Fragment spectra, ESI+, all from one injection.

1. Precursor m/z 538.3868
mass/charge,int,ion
522.4188,13,
522.3945,8,
497.4085,21,
398.3711,9,
397.3683,49,C25H49O3+
368.3747,9,
355.0327,11,
341.3369,13,
296.3250,14,
230.2183,10,
203.0779,8,
184.0741,18,C12H10NO+
170.9589,9,
155.0098,10,C3H8O5P+
142.0292,11,
127.1462,12,
111.1150,12,
109.1013,8,C8H13+
104.1056,37,
102.0554,14,C4H8NO2+
98.9822,12,
95.0844,31,C7H11+
86.0962,9,C5H12N+
85.1014,23,C6H13+
83.0858,12,C6H11+
81.0702,10,C6H9+
81.0562,8,
71.0856,34,C5H11+
70.0656,9,C4H8N+
69.0708,27,
62.0595,36,C2H8NO+
60.0809,20,C3H10N+
58.0729,17,
57.0699,100,C4H9+
57.0336,8,C3H5O+
55.0536,12,C4H7+
Interpretation: Composition C27H57NO7P+; not identified further. Confidence 0.98. Retention 407 s.

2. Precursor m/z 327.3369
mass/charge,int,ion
327.3366,100,C20H43N2O+ (precursor)
286.1778,2,
284.2076,1,
270.1314,2,
257.1486,2,
253.1570,1,
199.1655,1,
187.2214,3,
187.1451,4,
186.2215,31,C12H28N+
173.2083,5,
173.1301,3,
173.1010,3,
172.2056,11,C11H26N+
167.1182,3,
159.1476,2,
155.9857,2,
147.1139,1,
144.1735,4,C9H22N+
130.1593,10,C8H20N+
127.0876,4,
118.1440,3,
117.1471,9,
116.1427,49,C7H18N+
111.1149,2,
109.1000,2,C8H13+
97.0650,3,C6H9O+
95.0839,3,
90.0649,1,
89.0587,1,
85.1014,8,C6H13+
72.0891,6,
71.0850,18,C5H11+
69.0700,5,C5H9+
57.0699,40,C4H9+
Interpretation: Likely formula C20H42N2O ([M+H]+, ion C20H43N2O+). Likely class: Organic carbonic acids and derivatives. Confidence 0.95. Retention 439 s.
Ranked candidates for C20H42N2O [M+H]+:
  0.50 1-dodecyl-3-heptylurea, CCCCCCCCCCCCNC(=O)NCCCCCCC
  0.50 other

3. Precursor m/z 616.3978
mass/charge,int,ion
607.9282,3,
586.3661,4,
546.3490,4,
528.3365,3,
525.2988,3,
478.3842,5,
477.3822,20,
476.3806,32,
475.3779,100,C30H51O4+
467.2503,3,
362.2370,8,
357.3395,4,
356.3363,14,
355.3331,11,C26H43+
348.2179,8,C20H30NO4+
279.0915,4,
244.0555,5,
226.0475,4,
224.0970,4,
212.1322,4,
184.0722,20,C5H15NO4P+
176.1501,5,
157.0498,15,C7H9O4+
145.0990,4,
135.1176,6,
109.0985,5,
107.0856,5,C8H11+
104.1075,14,C5H14NO+
104.0413,15,
103.0387,98,C4H7O3+
101.0944,4,
81.0705,4,
67.0549,3,
62.0598,7,C2H8NO+
57.0694,5,C4H9+
57.0336,5,C3H5O+
Interpretation: Composition C32H59NO8P+; not identified further. Likely class: Glycerophospholipids. Confidence 0.96. Retention 442 s.

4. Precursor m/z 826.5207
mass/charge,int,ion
645.4611,12,
644.4555,59,
643.4521,100,
564.3455,6,
563.3480,4,
511.2021,5,
415.2167,6,
350.2028,5,
349.1967,10,C18H30NaO5+
331.1890,10,
319.1870,20,C17H28NaO4+
277.1778,6,
261.1822,4,C15H26NaO2+
249.1842,5,C16H25O2+
243.0809,5,C18H11O+
241.9058,5,
231.1750,5,C16H23O+
221.1874,5,C13H26NaO+
198.9734,5,
185.0746,6,
184.0731,98,
167.9777,7,C2H2NO8+
146.9817,28,C2H5NaO4P+
137.0596,14,C8H9O2+
135.0805,5,C9H11O+
131.0703,5,C6H11O3+
124.9995,7,
104.1053,4,
98.9851,4,
93.0446,4,
86.0962,59,C5H12N+
79.0539,7,C6H7+
72.0813,5,C4H10N+
71.0855,6,C5H11+
70.0641,4,
57.0705,9,C4H9+
Interpretation: Composition C42H78NNaO11P+; not identified further. Confidence 0.93. Retention 446 s.

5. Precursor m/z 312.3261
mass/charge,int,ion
281.1557,2,
241.1536,3,
202.1334,3,
159.1169,3,
147.0800,3,
145.1394,4,
145.0993,2,
144.1382,49,C8H18NO+
143.0838,5,
109.1006,5,C8H13+
102.0900,5,
97.0662,5,
95.0863,3,
93.0693,3,
89.0813,3,
88.0750,36,C4H10NO+
86.0586,3,
85.0995,2,
85.0645,4,C5H9O+
83.0477,4,
81.0683,4,
79.0527,2,
74.0598,28,C3H8NO+
73.0284,2,
71.0857,10,C5H11+
71.0485,8,C4H7O+
69.0701,9,C5H9+
67.0533,6,C5H7+
60.0807,5,C3H10N+
58.0725,9,
57.0700,100,C4H9+
57.0336,7,C3H5O+
56.0574,6,
56.0489,7,C3H6N+
55.0543,12,C4H7+
Interpretation: Likely formula C20H41NO ([M+H]+, ion C20H42NO+). Confidence 0.95. Retention 466 s.
Ranked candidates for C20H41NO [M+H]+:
  0.28 N-dodecyloctanamide, CCCCCCCCCCCCNC(=O)CCCCCCC
  0.72 other

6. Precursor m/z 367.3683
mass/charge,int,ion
367.3673,75,C23H47N2O+ (precursor)
352.3254,2,
351.3450,2,
241.1602,4,
203.1777,2,
187.2264,9,
186.2215,40,C12H28N+
184.2063,16,C12H26N+
173.0400,2,
159.1559,4,
158.1909,5,
157.1770,18,
156.1745,100,C10H22N+
137.0605,2,
130.1588,3,
119.0854,5,C9H11+
97.1006,15,C7H13+
96.0888,2,
85.1019,5,C6H13+
83.0857,51,C6H11+
81.0707,6,
72.0884,3,
69.0701,4,
59.0510,5,
57.0699,17,C4H9+
Interpretation: Likely formula C23H46N2O ([M+H]+, ion C23H47N2O+). Confidence 0.94. Retention 495 s.

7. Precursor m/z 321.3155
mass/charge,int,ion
178.0619,3,
109.0997,6,
107.0863,7,
99.0439,3,
97.1004,8,C7H13+
95.0847,18,C7H11+
93.0678,4,
91.0515,3,
83.0849,17,C6H11+
83.0505,3,
81.0705,9,C6H9+
79.0530,8,C6H7+
77.0383,7,C6H5+
71.0858,5,C5H11+
71.0498,2,
70.0728,8,
69.0699,32,C5H9+
68.0574,6,
67.0548,19,C5H7+
57.0696,21,C4H9+
56.0579,5,
55.0544,100,C4H7+
Interpretation: Composition C22H41O+; not identified further. Confidence 0.96. Retention 528 s.

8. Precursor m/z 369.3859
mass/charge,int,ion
369.3837,100,C23H49N2O+ (precursor)
355.1819,1,
269.2286,2,
266.9929,1,
245.1962,2,
219.2087,2,
216.2588,1,
214.2523,5,C14H32N+
187.2261,1,
187.1075,1,
186.2214,23,C12H28N+
162.1333,1,
159.1916,1,
158.1900,21,C10H24N+
130.1590,5,C8H20N+
117.0947,1,
85.1004,5,C6H13+
83.0856,2,C6H11+
83.0475,2,
74.0601,1,C3H8NO+
71.0860,8,C5H11+
57.0706,25,C4H9+
Interpretation: Likely formula C23H48N2O ([M+H]+, ion C23H49N2O+). Likely class: Organic carbonic acids and derivatives. Confidence 0.92. Retention 558 s.
Ranked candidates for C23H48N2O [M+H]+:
  0.26 1-decyl-3-dodecylurea, CCCCCCCCCCCCNC(=O)NCCCCCCCCCC
  0.09 1-octyl-3-tetradecylurea, CCCCCCCCCCCCCCNC(=O)NCCCCCCCC
  0.65 other

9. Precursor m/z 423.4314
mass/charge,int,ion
423.4301,100,C27H55N2O+ (precursor)
291.2689,2,
270.3021,2,
269.3030,16,
268.2993,34,C18H38N+
268.2555,2,
252.1777,1,
214.2542,2,
213.2403,2,
212.2379,10,C14H30N+
191.1053,2,
186.2199,7,
185.2086,7,
184.2060,18,C12H26N+
170.1146,1,
158.1893,1,
156.1750,7,C10H22N+
156.1379,4,C9H18NO+
155.0714,2,
141.1364,1,
133.0847,2,
131.1617,4,
130.1581,43,C8H20N+
123.1163,1,
111.1161,5,C8H15+
98.1049,2,
97.1000,5,C7H13+
95.0832,1,
85.1013,2,C6H13+
83.0858,11,C6H11+
77.0047,2,
74.0970,2,C4H12N+
71.0856,7,C5H11+
69.0700,5,C5H9+
67.0531,1,
57.0702,10,C4H9+
Interpretation: Likely formula C27H54N2O ([M+H]+, ion C27H55N2O+). Confidence 0.94. Retention 603 s.
Ranked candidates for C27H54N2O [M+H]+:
  0.22 CCCCCCCCC=CCCCCCCCCNC(=O)NCCCCCCCC (in silico)
  0.78 other

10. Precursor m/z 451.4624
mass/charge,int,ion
451.4621,100,C29H59N2O+ (precursor)
434.4351,1,
270.3069,2,
269.3021,9,
268.2993,39,C18H38N+
242.2843,1,
241.2718,2,
240.2686,8,C16H34N+
213.2397,1,
212.2359,2,C14H30N+
186.2209,3,C12H28N+
184.2053,2,C12H26N+
159.1923,3,
158.1899,19,C10H24N+
133.0838,1,
111.1174,1,
97.1007,4,C7H13+
83.0856,3,C6H11+
71.0852,4,C5H11+
69.0700,7,C5H9+
57.0694,4,C4H9+
55.0542,3,C4H7+
Interpretation: Likely formula C29H58N2O ([M+H]+, ion C29H59N2O+). Confidence 0.91. Retention 650 s.
Ranked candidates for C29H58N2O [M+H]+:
  0.22 CCCCCCCCC=CCCCCCCCCNC(=O)NCCCCCCCCCC (in silico)
  0.78 other

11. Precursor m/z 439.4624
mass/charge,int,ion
160.0877,2,
121.0645,5,
113.0583,4,
89.0597,4,
85.1000,9,C6H13+
77.0397,4,
72.0871,6,
71.0855,16,C5H11+
69.0702,6,C5H9+
67.0548,3,
58.0731,15,
57.0702,100,C4H9+
55.0546,17,C4H7+
Interpretation: Likely formula C28H58N2O ([M+H]+, ion C28H59N2O+). Confidence 0.96. Retention 669 s.
Ranked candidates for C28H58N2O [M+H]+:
  0.10 CCCCCCCCCCCCCCCNC(=O)NCCCCCCCCCCCC (in silico)
  0.05 CCCCCCCCCCCCCCCCNC(=O)NCCCCCCCCCCC (in silico)
  0.85 other

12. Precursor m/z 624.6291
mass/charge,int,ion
624.6282,100,C40H82NO3+ (precursor)
609.5969,1,
609.5209,1,
608.5643,1,
607.5997,7,
607.5632,1,
606.5946,14,
413.4123,1,
412.2679,1,
354.3188,2,
342.2475,2,
341.3572,2,
340.3563,6,C22H46NO+
338.2886,1,
337.2975,1,
326.3364,1,
312.2955,1,
311.2936,10,C20H39O2+
296.2940,2,C19H38NO+
278.2837,2,C19H36N+
277.2718,2,
273.2177,1,
261.2561,2,C19H33+
219.1322,1,
113.1319,2,C8H17+
102.0935,2,
99.1135,2,
95.0835,2,
89.0420,3,
88.0746,2,C4H10NO+
81.0709,2,
75.0268,1,
71.0857,2,C5H11+
57.0696,4,C4H9+
57.0336,1,C3H5O+
56.0502,5,C3H6N+
Interpretation: Best ion formula, uncertain: C40H82NO3+. Confidence 0.88. Retention 671 s.

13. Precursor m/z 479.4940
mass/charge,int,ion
479.4940,100,C31H63N2O+ (precursor)
269.3030,5,
268.2996,25,C18H38N+
187.2251,2,
186.2211,15,C12H28N+
97.1012,2,C7H13+
85.1012,2,C6H13+
83.0855,3,C6H11+
71.0851,2,C5H11+
57.0702,2,C4H9+
55.0540,1,
Interpretation: Likely formula C31H62N2O ([M+H]+, ion C31H63N2O+). Confidence 0.94. Retention 700 s.
Ranked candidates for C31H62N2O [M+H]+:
  0.18 CCCCCCCCC=CCCCCCCCCNC(=O)NCCCCCCCCCCCC (in silico)
  0.82 other

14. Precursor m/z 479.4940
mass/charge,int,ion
479.4928,100,C31H63N2O+ (precursor)
464.3810,1,
454.8227,1,
425.3177,1,
366.3366,1,
356.1319,1,
269.3014,2,
268.2993,16,C18H38N+
235.2077,1,
201.1630,1,
197.2276,1,
187.2267,2,
186.2218,10,C12H28N+
161.1312,1,C12H17+
137.1315,2,C10H17+
97.1021,1,
86.1029,1,
83.0857,1,C6H11+
69.0696,4,C5H9+
61.0840,1,
57.0698,3,C4H9+
55.0542,2,C4H7+
Interpretation: Likely formula C31H62N2O ([M+H]+, ion C31H63N2O+). Confidence 0.92. Retention 739 s.
Ranked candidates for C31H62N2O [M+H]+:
  0.18 CCCCCCCCC=CCCCCCCCCNC(=O)NCCCCCCCCCCCC (in silico)
  0.82 other

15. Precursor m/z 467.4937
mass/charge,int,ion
467.4938,100,C30H63N2O+ (precursor)
284.3302,1,C19H42N+
271.3153,1,
270.3148,1,C18H40N+
257.3038,1,
256.2995,5,C17H38N+
229.2715,1,
228.2677,1,C15H34N+
214.2547,1,
200.2368,1,C13H30N+
187.2246,2,
186.2209,6,C12H28N+
172.2060,2,C11H26N+
149.1325,1,C11H17+
99.1157,1,C7H15+
85.1018,1,C6H13+
72.0885,1,
71.0856,3,C5H11+
57.0694,5,C4H9+
Interpretation: Composition C30H63N2O+; not identified further. Confidence 0.99. Retention 748 s.

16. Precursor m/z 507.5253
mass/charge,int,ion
507.5251,100,C33H67N2O+ (precursor)
269.3024,4,
268.2998,19,C18H38N+
215.2555,1,
214.2525,12,C14H32N+
97.1013,1,
85.1011,1,C6H13+
71.0854,2,C5H11+
69.0697,2,C5H9+
57.0700,2,C4H9+
55.0545,1,C4H7+
Interpretation: Composition C33H67N2O+; not identified further. Confidence 0.97. Retention 801 s.

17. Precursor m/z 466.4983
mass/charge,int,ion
298.3127,3,
228.2308,2,
199.0606,2,
180.8203,3,
150.1368,3,
134.0917,2,
130.1223,5,C7H16NO+
121.0993,3,
117.1095,4,
109.0998,5,
102.0910,30,C5H12NO+
100.1096,2,
97.0634,6,
89.0791,7,
88.0750,41,C4H10NO+
86.1033,2,
83.0856,5,C6H11+
81.0687,8,C6H9+
74.0589,24,C3H8NO+
73.0641,6,C4H9O+
73.0513,4,
71.0855,21,C5H11+
71.0492,12,C4H7O+
69.0695,10,C5H9+
60.0439,5,C2H6NO+
58.0728,3,
58.0296,2,
57.0700,100,C4H9+
57.0333,9,C3H5O+
56.0581,2,
55.0539,17,C4H7+
Interpretation: Composition C31H64NO+; not identified further. Confidence 1.00. Retention 830 s.

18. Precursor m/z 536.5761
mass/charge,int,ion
536.5756,100,C36H74NO+ (precursor)
481.2659,1,
466.4954,1,
419.2251,1,
365.0559,2,
354.1599,1,
340.3495,2,
326.8821,1,
285.2973,9,
284.2940,32,C18H38NO+
283.2864,1,
271.3156,3,
270.3130,4,
183.1166,2,
168.9606,2,
152.0606,1,
130.1222,1,
116.1060,2,C6H14NO+
104.1071,2,C5H14NO+
102.0897,1,
100.0775,1,
98.1031,1,
93.0708,1,
90.9745,2,
89.0587,2,
88.0753,10,C4H10NO+
85.1011,3,C6H13+
71.0858,9,C5H11+
69.0705,1,
62.9903,1,
60.0791,1,
58.0723,2,
57.0705,12,C4H9+
Interpretation: Likely formula C36H73NO ([M+H]+, ion C36H74NO+). Likely class: Fatty Acyls. Confidence 0.94. Retention 863 s.
Ranked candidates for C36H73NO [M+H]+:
  0.30 N-octadecyloctadecanamide, CCCCCCCCCCCCCCCCCCNC(=O)CCCCCCCCCCCCCCCCC
  0.05 CCCCCCCCCCCCCCCCCCNC(=O)CCCCCCCCCCCCCCC(C)C (in silico)
  0.05 16-methyl-N-(16-methylheptadecyl)heptadecanamide, CC(C)CCCCCCCCCCCCCCCNC(=O)CCCCCCCCCCCCCCC(C)C
  0.60 other

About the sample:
Organism: Tunicata
Mass spectrometer: 6545 Q-TOF LC/MS
Preparation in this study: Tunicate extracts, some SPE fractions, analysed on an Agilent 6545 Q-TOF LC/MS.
Material: tunicate
Method: Agilent 6545 Q-TOF LC/MS
Project: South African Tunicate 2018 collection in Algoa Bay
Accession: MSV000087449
